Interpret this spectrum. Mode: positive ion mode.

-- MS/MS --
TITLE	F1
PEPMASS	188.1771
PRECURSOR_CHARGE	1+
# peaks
70.0665 = 132 C4H8N+
72.0822 = 525 C4H10N+
84.0819 = 999 C5H10N+
86.0973 = 76 C5H12N+
100.0770 = 650 C5H10NO+ (C4H12N2 lost)
101.0105 = 76
112.1141 = 73 C7H14N+ (C2H8N2O lost)
114.0673 = 181
114.0924 = 105 C6H12NO+ (C3H10N2 lost)
116.0710 = 114
126.0930 = 64
128.1071 = 82
129.1021 = 86
130.0880 = 139
132.1034 = 79
142.0881 = 119
160.1149 = 70
171.1533 = 68
Tentative: N1-Acetylspermidine (C9H21N3O, [M+H]+), CC(=O)NCCCNCCCCN, or a close isomer. Class: Carboximidic acids and derivatives. Eluted at 0.2 min.

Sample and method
Source given for the study: Homo sapiens
Acquired on: maXis
Method: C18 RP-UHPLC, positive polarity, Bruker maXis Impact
Extract: ethanol
Study: CIAO C18-LC-MS/MS Positive Polarity
Tags: fecal, plasma, food
Repository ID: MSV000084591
